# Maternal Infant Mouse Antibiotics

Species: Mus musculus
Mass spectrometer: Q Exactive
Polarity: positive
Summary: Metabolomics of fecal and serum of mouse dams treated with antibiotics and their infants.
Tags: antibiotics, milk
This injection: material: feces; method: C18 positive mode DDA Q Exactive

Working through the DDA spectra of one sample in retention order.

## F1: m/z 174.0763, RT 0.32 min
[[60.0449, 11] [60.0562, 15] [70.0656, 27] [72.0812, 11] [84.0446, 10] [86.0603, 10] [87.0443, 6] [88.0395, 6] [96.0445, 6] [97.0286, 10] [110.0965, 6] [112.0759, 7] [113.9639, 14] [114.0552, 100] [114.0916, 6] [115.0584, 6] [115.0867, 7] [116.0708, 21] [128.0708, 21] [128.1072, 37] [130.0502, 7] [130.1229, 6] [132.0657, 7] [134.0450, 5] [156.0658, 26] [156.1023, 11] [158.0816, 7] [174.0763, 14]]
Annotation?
Composition C7H12NO4+; not identified further.
Fragment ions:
60.0449: C2H6NO+
70.0656: C4H8N+
72.0812: C4H10N+
84.0446: C4H6NO+ (loss of C3H6O3)
86.0603: C4H8NO+ (loss of C3H4O3)
87.0443: C4H7O2+ (loss of C3H5NO2)
88.0395: C3H6NO2+ (loss of C4H6O2)
96.0445: C5H6NO+ (loss of C2H6O3)
97.0286: C5H5O2+ (loss of C2H7NO2)
112.0759: C6H10NO+ (loss of CH2O3)
114.0552: C5H8NO2+ (loss of C2H4O2)
116.0708: C5H10NO2+ (loss of C2H2O2)
128.0708: C6H10NO2+ (loss of CH2O2)
130.0502: C5H8NO3+ (loss of C2H4O)
132.0657: C5H10NO3+ (loss of C2H2O)
134.0450: C4H8NO4+ (loss of C3H4)
156.0658: C7H10NO3+ (loss of H2O)
174.0763: C7H12NO4+ precursor

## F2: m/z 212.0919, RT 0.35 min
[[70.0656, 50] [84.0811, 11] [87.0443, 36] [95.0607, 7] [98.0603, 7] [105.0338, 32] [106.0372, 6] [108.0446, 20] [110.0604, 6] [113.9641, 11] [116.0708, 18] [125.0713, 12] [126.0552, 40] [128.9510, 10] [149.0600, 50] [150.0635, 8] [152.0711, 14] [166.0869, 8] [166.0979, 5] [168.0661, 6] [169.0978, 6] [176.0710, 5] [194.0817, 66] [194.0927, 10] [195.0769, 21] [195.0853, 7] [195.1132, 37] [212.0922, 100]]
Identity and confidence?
Composition C10H14NO4+; not identified further.
Fragment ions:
70.0656: C4H8N+
84.0811: C5H10N+
87.0443: C4H7O2+
98.0603: C5H8NO+
105.0338: C7H5O+
108.0446: C6H6NO+
110.0604: C6H8NO+
116.0708: C5H10NO2+ (loss of C5H4O2)
126.0552: C6H8NO2+ (loss of C4H6O2)
149.0600: C9H9O2+ (loss of CH5NO2)
152.0711: C8H10NO2+ (loss of C2H4O2)
166.0869: C9H12NO2+ (loss of CH2O2)
168.0661: C8H10NO3+ (loss of C2H4O)
176.0710: C10H10NO2+ (loss of 2 H2O)
194.0817: C10H12NO3+ (loss of H2O)
212.0922: C10H14NO4+ precursor

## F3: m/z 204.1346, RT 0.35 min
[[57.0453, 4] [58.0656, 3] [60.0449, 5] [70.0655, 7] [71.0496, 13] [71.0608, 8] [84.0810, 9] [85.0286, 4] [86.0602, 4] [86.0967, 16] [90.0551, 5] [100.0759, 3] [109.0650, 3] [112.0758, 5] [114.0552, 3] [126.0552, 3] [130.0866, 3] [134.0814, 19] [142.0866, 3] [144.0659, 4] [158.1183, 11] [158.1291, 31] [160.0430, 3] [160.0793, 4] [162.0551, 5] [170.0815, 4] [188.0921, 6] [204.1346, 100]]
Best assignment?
C8H18N3O3+; most likely C8H17N3O3 as [M+H]+. No structure assigned.
Fragment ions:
57.0453: C2H5N2+
58.0656: C3H8N+
60.0449: C2H6NO+
70.0655: C4H8N+
71.0496: C4H7O+
71.0608: C3H7N2+
84.0810: C5H10N+
85.0286: C4H5O2+
86.0602: C4H8NO+
86.0967: C5H12N+
90.0551: C3H8NO2+
100.0759: C5H10NO+
109.0650: C7H9O+ (loss of CH9N3O2)
112.0758: C6H10NO+ (loss of C2H8N2O2)
114.0552: C5H8NO2+ (loss of C3H10N2O)
126.0552: C6H8NO2+ (loss of C2H10N2O)
130.0866: C6H12NO2+ (loss of C2H6N2O)
134.0814: C5H12NO3+ (loss of C3H6N2)
142.0866: C7H12NO2+ (loss of CH6N2O)
144.0659: C6H10NO3+ (loss of C2H8N2)
158.1291: C7H16N3O+ (loss of CH2O2)
204.1346: C8H18N3O3+ precursor

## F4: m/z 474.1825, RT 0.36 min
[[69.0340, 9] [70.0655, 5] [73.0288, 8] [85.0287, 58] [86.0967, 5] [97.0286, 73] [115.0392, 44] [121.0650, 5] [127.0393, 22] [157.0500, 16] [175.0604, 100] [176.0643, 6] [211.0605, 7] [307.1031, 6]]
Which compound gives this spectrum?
C17H32NO14+; most likely C17H28O14 as [M+NH4]+. No structure assigned. Class: Organooxygen compounds.
Fragment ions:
69.0340: C4H5O+
73.0288: C3H5O2+
85.0287: C4H5O2+
97.0286: C5H5O2+
115.0392: C5H7O3+
121.0650: C8H9O+
127.0393: C6H7O3+
157.0500: C7H9O4+
175.0604: C7H11O5+
211.0605: C10H11O5+
307.1031: C12H19O9+

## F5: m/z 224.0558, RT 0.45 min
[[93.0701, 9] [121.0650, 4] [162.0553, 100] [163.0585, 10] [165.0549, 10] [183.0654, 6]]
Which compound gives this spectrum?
C10H10NO5+; most likely C10H9NO5 as [M+H]+. No structure assigned.
Fragment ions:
93.0701: C7H9+
121.0650: C8H9O+
162.0553: C9H8NO2+ (loss of CH2O3)
165.0549: C9H9O3+ (loss of CHNO2)
Possible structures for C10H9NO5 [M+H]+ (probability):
2,3-dihydro-3,5-dihydroxy-2-oxo-3-indoleacetic acid, O=C(O)CC1(O)C(=O)Nc2ccc(O)cc21: 40%
CC1(OC(=O)O)CC2=CC(=O)C(=O)C=C2N1: 5%
4,6-dihydroxy-2-oxo-1,3-dihydroquinoline-4-carboxylic acid, O=C1CC(O)(C(=O)O)c2cc(O)ccc2N1: 4%
other: 51%

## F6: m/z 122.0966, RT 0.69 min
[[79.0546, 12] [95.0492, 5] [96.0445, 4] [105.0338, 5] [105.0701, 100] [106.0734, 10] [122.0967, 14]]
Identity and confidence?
Composition C8H12N+; not identified further.
Fragment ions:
79.0546: C6H7+ (loss of C2H5N)
105.0701: C8H9+ (loss of NH3)
122.0967: C8H12N+ precursor

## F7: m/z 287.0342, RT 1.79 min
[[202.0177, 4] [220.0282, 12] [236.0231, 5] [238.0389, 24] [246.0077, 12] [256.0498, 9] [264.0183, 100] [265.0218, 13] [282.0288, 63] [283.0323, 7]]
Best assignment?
No confident match or formula.

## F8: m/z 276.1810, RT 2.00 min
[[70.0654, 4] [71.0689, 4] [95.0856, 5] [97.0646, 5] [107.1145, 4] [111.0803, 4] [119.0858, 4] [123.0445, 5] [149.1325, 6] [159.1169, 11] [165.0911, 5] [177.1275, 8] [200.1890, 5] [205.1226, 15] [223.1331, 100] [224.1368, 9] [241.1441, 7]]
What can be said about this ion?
C13H26NO5+; most likely C13H22O5 as [M+NH4]+. No structure assigned.
Fragment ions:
95.0856: C7H11+
97.0646: C6H9O+
111.0803: C7H11O+
119.0858: C9H11+
123.0445: C7H7O2+
149.1325: C11H17+
159.1169: C12H15+
165.0911: C10H13O2+
177.1275: C12H17O+ (loss of CH9NO4)
205.1226: C13H17O2+ (loss of H9NO3)
223.1331: C13H19O3+ (loss of 2 H2O + NH3)
241.1441: C13H21O4+ (loss of H2O + NH3)

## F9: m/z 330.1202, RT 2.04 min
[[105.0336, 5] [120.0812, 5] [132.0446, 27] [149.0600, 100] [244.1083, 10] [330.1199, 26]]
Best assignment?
Tentative composition C15H16N5O4+.
Fragment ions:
105.0336: C7H5O+
120.0812: C8H10N+
132.0446: C8H6NO+
149.0600: C9H9O2+
244.1083: C13H14N3O2+ (loss of C2H2N2O2)
330.1199: C15H16N5O4+ precursor

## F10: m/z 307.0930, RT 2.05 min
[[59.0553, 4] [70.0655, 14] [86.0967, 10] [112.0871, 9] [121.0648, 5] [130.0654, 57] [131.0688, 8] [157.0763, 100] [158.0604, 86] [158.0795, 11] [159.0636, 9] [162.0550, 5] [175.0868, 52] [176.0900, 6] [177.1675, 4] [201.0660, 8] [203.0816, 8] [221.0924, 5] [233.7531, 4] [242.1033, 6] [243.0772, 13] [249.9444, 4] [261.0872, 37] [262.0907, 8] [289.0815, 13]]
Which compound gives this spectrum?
C14H15N2O6+; most likely C14H14N2O6 as [M+H]+. No structure assigned.
Fragment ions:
70.0655: C4H8N+
121.0648: C8H9O+
130.0654: C9H8N+
157.0763: C10H9N2+
158.0604: C10H8NO+
162.0550: C9H8NO2+
175.0868: C10H11N2O+
201.0660: C11H9N2O2+
203.0816: C11H11N2O2+
221.0924: C11H13N2O3+ (loss of C3H2O3)
243.0772: C13H11N2O3+ (loss of CH2O2 + H2O)
261.0872: C13H13N2O4+ (loss of CH2O2)
289.0815: C14H13N2O5+ (loss of H2O)

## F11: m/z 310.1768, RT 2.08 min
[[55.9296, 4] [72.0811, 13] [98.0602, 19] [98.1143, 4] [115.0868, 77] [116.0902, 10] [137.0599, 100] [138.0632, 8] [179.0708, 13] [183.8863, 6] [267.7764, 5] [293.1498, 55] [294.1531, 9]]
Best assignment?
C15H24N3O4+; most likely C15H23N3O4 as [M+H]+. No structure assigned.
Fragment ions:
72.0811: C4H10N+
98.0602: C5H8NO+
115.0868: C5H11N2O+
137.0599: C8H9O2+
179.0708: C10H11O3+
293.1498: C15H21N2O4+ (loss of NH3)
Possible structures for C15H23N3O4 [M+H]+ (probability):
COc1cc(CCC(=O)NCCCCNC(N)=O)ccc1O (in silico): 12%
other: 88%

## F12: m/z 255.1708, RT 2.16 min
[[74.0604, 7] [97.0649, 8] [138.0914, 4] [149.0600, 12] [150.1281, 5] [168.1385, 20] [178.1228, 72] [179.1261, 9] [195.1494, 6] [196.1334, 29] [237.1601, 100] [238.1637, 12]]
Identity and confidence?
Tentative composition C13H23N2O3+.
Fragment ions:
74.0604: C3H8NO+
97.0649: C6H9O+
138.0914: C8H12NO+
150.1281: C10H16N+
168.1385: C10H18NO+ (loss of C3H5NO2)
178.1228: C11H16NO+ (loss of C2H7NO2)
195.1494: C11H19N2O+ (loss of C2H4O2)
196.1334: C11H18NO2+ (loss of C2H5NO)
237.1601: C13H21N2O2+ (loss of H2O)

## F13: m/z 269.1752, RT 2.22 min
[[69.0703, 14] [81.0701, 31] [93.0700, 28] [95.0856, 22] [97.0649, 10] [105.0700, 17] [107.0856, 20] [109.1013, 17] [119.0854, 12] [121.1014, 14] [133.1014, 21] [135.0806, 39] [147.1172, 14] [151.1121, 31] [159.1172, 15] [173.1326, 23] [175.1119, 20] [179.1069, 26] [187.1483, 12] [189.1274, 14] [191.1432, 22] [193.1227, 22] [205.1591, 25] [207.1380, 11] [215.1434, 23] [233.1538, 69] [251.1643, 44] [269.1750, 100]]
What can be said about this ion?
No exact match. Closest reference: Verrucarol, CC1=CC2OC3CC(O)C(C)(C2(CO)CC1)C31CO1 ([M+H]+ 267.1591), shifted by +2.0157 (+H2). That gives C15H24O4 ([M+H]+). Treat the relationship as a lead only.
Fragment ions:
69.0703: C5H9+
81.0701: C6H9+
93.0700: C7H9+
95.0856: C7H11+
97.0649: C6H9O+
105.0700: C8H9+
107.0856: C8H11+
109.1013: C8H13+
119.0854: C9H11+
121.1014: C9H13+
133.1014: C10H13+
135.0806: C9H11O+
147.1172: C11H15+
159.1172: C12H15+
173.1326: C13H17+ (loss of C2H8O4)
175.1119: C12H15O+ (loss of C3H10O3)
187.1483: C14H19+ (loss of CH6O4)
189.1274: C13H17O+ (loss of C2H8O3)
191.1432: C13H19O+ (loss of C2H6O3)
205.1591: C14H21O+ (loss of CH2O2 + H2O)
207.1380: C13H19O2+ (loss of C2H6O2)
215.1434: C15H19O+ (loss of 3 H2O)
233.1538: C15H21O2+ (loss of 2 H2O)
251.1643: C15H23O3+ (loss of H2O)
269.1750: C15H25O4+ precursor

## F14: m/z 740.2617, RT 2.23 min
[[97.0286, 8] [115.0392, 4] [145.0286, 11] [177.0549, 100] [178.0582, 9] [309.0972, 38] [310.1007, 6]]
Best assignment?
C30H46NO20+; most likely C30H42O20 as [M+NH4]+. No structure assigned. Class: Cinnamic acids and derivatives.
Fragment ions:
97.0286: C5H5O2+
115.0392: C5H7O3+
145.0286: C9H5O2+
177.0549: C10H9O3+
309.0972: C15H17O7+
Possible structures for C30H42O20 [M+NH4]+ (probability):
COc1cc(C=CC(=O)OCC2OC(OC3C(O)COC(OC4COC(OC5COC(O)C(O)C5O)C(O)C4O)C3O)C(O)C2O)ccc1O: 9%
COc1cc(C=CC(=O)OCC2OC(OC3C(O)COC(OC4COC(O)C(O)C4O)C3O)C(OC3OCC(O)C(O)C3O)C2O)ccc1O: 7%
COc1cc(C=CC(=O)OCC2OC(OC3C(OC4OCC(O)C(O)C4O)COC(OC(CO)C(O)C(O)C=O)C3O)C(O)C2O)ccc1O: 4%
other: 80%

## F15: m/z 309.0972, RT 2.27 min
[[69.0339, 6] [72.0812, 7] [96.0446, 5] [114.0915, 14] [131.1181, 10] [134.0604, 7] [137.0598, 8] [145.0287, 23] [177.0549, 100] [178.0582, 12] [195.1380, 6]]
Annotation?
Composition C15H17O7+; not identified further.
Fragment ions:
69.0339: C4H5O+
137.0598: C8H9O2+
145.0287: C9H5O2+
177.0549: C10H9O3+

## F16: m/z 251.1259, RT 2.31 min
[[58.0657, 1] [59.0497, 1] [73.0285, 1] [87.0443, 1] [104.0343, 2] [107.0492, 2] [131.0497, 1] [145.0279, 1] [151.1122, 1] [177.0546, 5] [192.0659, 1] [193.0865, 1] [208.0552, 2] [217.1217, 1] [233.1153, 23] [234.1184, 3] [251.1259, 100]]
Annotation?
C12H20NaO4+; most likely C12H20O4 as [M+Na]+. No structure assigned.
Fragment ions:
59.0497: C3H7O+
73.0285: C3H5O2+
87.0443: C4H7O2+
107.0492: C7H7O+
131.0497: C9H7O+
151.1122: C10H15O+
233.1153: C12H18NaO3+ (loss of H2O)
251.1259: C12H20NaO4+ precursor

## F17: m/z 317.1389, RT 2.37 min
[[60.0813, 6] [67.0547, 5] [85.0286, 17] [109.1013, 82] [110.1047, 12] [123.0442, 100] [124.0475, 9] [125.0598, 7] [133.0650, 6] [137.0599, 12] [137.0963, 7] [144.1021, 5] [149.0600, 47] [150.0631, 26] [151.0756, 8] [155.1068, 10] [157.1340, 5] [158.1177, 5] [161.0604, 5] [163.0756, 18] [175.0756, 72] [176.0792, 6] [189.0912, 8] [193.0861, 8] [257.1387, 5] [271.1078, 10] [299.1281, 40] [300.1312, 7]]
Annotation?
Composition C18H21O5+; not identified further.
Fragment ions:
67.0547: C5H7+
85.0286: C4H5O2+
109.1013: C8H13+
123.0442: C7H7O2+
125.0598: C7H9O2+
133.0650: C9H9O+
137.0599: C8H9O2+
137.0963: C9H13O+
149.0600: C9H9O2+
151.0756: C9H11O2+
155.1068: C9H15O2+
161.0604: C10H9O2+
163.0756: C10H11O2+
175.0756: C11H11O2+
189.0912: C12H13O2+
193.0861: C11H13O3+
299.1281: C18H19O4+ (loss of H2O)

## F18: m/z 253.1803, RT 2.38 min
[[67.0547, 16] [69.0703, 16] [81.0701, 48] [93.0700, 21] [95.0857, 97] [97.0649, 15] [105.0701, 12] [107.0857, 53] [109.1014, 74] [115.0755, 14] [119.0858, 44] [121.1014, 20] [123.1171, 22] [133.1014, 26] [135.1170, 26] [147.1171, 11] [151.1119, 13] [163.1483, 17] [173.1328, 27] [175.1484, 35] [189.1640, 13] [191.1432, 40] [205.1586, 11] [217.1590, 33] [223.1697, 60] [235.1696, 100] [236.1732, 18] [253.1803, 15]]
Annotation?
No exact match. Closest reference: 5-hydroxyculmorin, CC1(C)C(O)CCC2(C)C3C(O)CC2(C)C(O)C31 ([M+H-H2O]+ 237.1849), shifted by +15.9949 (+O). That gives C15H25O3+. The scaffold is a hypothesis.
Fragment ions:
67.0547: C5H7+
69.0703: C5H9+
81.0701: C6H9+
93.0700: C7H9+
95.0857: C7H11+
97.0649: C6H9O+
105.0701: C8H9+
107.0857: C8H11+
109.1014: C8H13+
115.0755: C6H11O2+
119.0858: C9H11+
121.1014: C9H13+
123.1171: C9H15+
133.1014: C10H13+
135.1170: C10H15+
147.1171: C11H15+
151.1119: C10H15O+
173.1328: C13H17+ (loss of C2H8O3)
175.1484: C13H19+ (loss of C2H6O3)
191.1432: C13H19O+ (loss of C2H6O2)
217.1590: C15H21O+ (loss of 2 H2O)
235.1696: C15H23O2+ (loss of H2O)
253.1803: C15H25O3+ precursor

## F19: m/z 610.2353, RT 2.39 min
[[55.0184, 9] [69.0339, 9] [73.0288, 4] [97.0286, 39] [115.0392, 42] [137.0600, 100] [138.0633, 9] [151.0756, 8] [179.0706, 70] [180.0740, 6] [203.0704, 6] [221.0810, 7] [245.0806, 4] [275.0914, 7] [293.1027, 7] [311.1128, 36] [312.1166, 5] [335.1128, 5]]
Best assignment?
C25H40NO16+; most likely C25H36O16 as [M+NH4]+. No structure assigned.
Fragment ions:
55.0184: C3H3O+
69.0339: C4H5O+
73.0288: C3H5O2+
97.0286: C5H5O2+
115.0392: C5H7O3+
137.0600: C8H9O2+
151.0756: C9H11O2+
179.0706: C10H11O3+
203.0704: C12H11O3+
221.0810: C12H13O4+
245.0806: C14H13O4+
275.0914: C15H15O5+
293.1027: C15H17O6+
311.1128: C15H19O7+
335.1128: C17H19O7+

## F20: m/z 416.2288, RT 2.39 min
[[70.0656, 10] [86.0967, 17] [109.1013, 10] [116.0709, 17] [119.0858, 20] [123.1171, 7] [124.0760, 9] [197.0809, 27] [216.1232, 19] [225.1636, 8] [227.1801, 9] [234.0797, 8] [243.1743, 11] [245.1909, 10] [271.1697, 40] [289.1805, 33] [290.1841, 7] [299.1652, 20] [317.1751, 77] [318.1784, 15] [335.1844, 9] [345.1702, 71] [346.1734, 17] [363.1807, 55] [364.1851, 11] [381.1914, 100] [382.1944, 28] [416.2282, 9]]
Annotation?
C20H34NO8+; most likely C20H30O8 as [M+NH4]+. No structure assigned.
Fragment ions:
109.1013: C8H13+
119.0858: C9H11+
123.1171: C9H15+
197.0809: C10H13O4+
216.1232: C10H18NO4+
225.1636: C17H21+
227.1801: C17H23+
243.1743: C17H23O+
245.1909: C17H25O+
271.1697: C18H23O2+
289.1805: C18H25O3+
299.1652: C19H23O3+
317.1751: C19H25O4+ (loss of CH9NO4)
345.1702: C20H25O5+ (loss of H9NO3)
363.1807: C20H27O6+ (loss of 2 H2O + NH3)
381.1914: C20H29O7+ (loss of H2O + NH3)
416.2282: C20H34NO8+ precursor
